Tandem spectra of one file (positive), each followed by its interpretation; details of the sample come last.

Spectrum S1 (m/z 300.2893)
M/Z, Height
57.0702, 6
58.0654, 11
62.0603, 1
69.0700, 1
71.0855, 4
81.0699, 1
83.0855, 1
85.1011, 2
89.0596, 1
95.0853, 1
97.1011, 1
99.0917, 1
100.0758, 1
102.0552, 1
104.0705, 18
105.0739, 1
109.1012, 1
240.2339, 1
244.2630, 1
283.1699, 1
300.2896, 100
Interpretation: Ion formula C18H38NO2+; adduct and structure open. Elutes at 362 s.
Possible structures (probability): laurcetium, CCCCCCCCCCCC[N+](C)(C)CC(=O)OCC as [M]+ 6%; carboxymethyl-dimethyl-tetradecylazanium, CCCCCCCCCCCCCC[N+](C)(C)CC(=O)O as [M+H]+ 4%; not listed 90%

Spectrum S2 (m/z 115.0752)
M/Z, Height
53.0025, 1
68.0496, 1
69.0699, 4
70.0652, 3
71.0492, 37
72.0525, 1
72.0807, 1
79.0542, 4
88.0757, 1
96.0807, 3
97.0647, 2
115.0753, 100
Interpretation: Assigned ions: 97.0647 C6H9O+, 79.0542 C6H7+, 71.0492 C4H7O+, 69.0699 C5H9+. Ion formula C6H11O2+; adduct and structure open. Elutes at 363 s.

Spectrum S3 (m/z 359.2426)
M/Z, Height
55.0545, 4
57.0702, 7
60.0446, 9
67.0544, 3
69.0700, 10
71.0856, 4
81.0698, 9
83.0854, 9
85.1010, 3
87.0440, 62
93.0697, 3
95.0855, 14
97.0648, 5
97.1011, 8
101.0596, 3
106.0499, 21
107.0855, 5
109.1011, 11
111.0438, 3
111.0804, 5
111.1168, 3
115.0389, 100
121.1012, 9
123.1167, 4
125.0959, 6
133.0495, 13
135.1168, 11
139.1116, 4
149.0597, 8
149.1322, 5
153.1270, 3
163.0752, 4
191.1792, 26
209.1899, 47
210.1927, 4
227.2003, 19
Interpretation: Fragment formulas: 115.0389 C5H7O3+, 87.0440 C4H7O2+. Likely formula C19H34O6 ([M+H]+, ion C19H35O6+). Elutes at 368 s.

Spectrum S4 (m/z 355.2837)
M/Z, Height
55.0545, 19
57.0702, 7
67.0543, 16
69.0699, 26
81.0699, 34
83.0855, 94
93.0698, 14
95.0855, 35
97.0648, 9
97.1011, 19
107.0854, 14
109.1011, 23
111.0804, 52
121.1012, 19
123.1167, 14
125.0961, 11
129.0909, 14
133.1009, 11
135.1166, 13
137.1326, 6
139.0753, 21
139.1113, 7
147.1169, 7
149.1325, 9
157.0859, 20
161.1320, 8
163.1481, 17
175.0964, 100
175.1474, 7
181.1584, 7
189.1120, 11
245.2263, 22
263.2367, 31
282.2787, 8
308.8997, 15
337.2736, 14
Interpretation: Main product ions: 175.0964 C8H15O4+, 111.0804 C7H11O+, 83.0855 C6H11+. Likely formula C21H38O4 ([M+H]+, ion C21H39O4+). Elutes at 369 s.

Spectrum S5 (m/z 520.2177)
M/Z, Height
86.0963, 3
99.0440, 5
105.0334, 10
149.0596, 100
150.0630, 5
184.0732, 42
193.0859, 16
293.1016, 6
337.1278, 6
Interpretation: Best formula C26H30O10 as [M+NH4]+; not identified further. Elutes at 369 s.

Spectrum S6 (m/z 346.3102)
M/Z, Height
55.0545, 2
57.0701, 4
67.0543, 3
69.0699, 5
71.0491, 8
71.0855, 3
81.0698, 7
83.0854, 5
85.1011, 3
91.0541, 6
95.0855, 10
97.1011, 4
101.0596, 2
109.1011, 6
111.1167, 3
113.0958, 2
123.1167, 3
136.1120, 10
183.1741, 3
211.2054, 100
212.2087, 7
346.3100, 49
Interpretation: Assigned ions: 211.2054 C14H27O+, 136.1120 C9H14N+, 95.0855 C7H11+. Likely formula C23H40NO ([M]+, ion C23H40NO+). Elutes at 370 s.
Possible structures for C23H40NO [M]+ (probability): CCCCCCCCCCC(=O)CCC[N+](C)(C)Cc1ccccc1 (in silico) 17%; not listed 83%

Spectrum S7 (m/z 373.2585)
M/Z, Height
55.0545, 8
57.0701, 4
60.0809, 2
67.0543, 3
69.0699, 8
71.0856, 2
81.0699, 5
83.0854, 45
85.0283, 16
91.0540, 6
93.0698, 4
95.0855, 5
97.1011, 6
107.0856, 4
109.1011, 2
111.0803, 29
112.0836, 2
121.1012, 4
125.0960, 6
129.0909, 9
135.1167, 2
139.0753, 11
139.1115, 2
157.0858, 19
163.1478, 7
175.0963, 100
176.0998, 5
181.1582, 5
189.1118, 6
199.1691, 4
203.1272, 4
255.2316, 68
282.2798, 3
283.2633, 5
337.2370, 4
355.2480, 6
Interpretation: Likely formula C20H36O6 ([M+H]+, ion C20H37O6+). Likely class: Fatty Acyls. Elutes at 370 s.
Possible structures for C20H36O6 [M+H]+ (probability): O=C(O)CCCCCCCCCCCOC(=O)CCCCCCC(=O)O (in silico) 9%; CCCCCCCCCCC(OC(=O)CCCCCCC(=O)O)C(=O)O (in silico) 3%; not listed 88%

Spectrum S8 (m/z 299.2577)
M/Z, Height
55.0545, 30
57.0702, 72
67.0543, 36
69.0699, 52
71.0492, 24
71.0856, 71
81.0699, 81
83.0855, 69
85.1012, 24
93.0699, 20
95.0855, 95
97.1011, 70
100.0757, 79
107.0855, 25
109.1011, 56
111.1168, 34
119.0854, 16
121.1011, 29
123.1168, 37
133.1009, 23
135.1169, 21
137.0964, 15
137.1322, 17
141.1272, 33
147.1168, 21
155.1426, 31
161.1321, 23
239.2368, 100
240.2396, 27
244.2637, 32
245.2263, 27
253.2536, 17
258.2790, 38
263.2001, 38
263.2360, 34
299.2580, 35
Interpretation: Fragments: 239.2368 C16H31O+, 95.0855 C7H11+, 81.0699 C6H9+. Ion formula C18H35O3+; adduct and structure open. Elutes at 370 s.
Possible structures for C18H34O3 [M+H]+ (probability): FA 18:1+1O, CCCCCCCCC1OC1CCCCCCCC(=O)O 8%; 9-Oxooctadecanoic acid, CCCCCCCCCC(=O)CCCCCCCC(=O)O 3%; not listed 89%

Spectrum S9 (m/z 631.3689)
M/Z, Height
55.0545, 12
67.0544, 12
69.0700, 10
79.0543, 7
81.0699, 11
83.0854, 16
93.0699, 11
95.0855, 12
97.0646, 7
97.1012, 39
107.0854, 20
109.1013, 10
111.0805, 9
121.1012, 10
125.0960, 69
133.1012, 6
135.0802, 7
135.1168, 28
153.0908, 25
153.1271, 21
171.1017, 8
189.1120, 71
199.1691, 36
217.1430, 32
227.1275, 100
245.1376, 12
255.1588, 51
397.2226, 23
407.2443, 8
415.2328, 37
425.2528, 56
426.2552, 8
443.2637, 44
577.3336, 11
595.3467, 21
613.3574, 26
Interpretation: Ion formula C32H55O12+; adduct and structure open. Likely class: Glycerolipids. Elutes at 372 s.

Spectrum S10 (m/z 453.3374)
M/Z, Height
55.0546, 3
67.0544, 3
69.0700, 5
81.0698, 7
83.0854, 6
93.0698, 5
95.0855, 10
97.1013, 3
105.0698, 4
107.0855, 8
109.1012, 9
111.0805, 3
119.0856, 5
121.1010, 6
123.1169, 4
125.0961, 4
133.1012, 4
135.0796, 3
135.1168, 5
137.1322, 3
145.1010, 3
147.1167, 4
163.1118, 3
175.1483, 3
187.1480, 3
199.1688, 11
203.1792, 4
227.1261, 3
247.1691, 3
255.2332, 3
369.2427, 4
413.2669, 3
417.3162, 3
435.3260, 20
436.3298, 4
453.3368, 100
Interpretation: Ion formula C30H45O3+; adduct and structure open. Elutes at 373 s.

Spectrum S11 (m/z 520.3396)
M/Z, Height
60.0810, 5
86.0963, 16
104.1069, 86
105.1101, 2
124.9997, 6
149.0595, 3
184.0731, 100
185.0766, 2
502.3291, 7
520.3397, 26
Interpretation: [M+H]+ of LPC 18:2, C26H50NO7P (rule-based lipid annotation). Elutes at 374 s.

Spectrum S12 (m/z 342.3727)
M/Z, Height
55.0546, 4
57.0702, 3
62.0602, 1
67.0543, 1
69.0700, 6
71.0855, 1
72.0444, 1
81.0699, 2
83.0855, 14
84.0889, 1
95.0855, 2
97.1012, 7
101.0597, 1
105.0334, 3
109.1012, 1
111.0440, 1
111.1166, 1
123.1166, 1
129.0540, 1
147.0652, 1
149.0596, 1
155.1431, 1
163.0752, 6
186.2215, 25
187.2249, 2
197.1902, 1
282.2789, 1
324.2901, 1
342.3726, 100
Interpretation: Ion formula C22H48NO+; adduct and structure open. Elutes at 377 s.

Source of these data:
Source given for the study: built environment
Acquired on: Q Exactive
Preparation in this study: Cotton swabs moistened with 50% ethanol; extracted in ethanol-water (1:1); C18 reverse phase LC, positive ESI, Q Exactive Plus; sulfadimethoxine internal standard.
Surface location: 1st floor directory by grand staircase
Method: C18 positive ESI Q Exactive Plus
Setting: research building
Material: plastic surface swab
Extract: 50% ethanol
Title: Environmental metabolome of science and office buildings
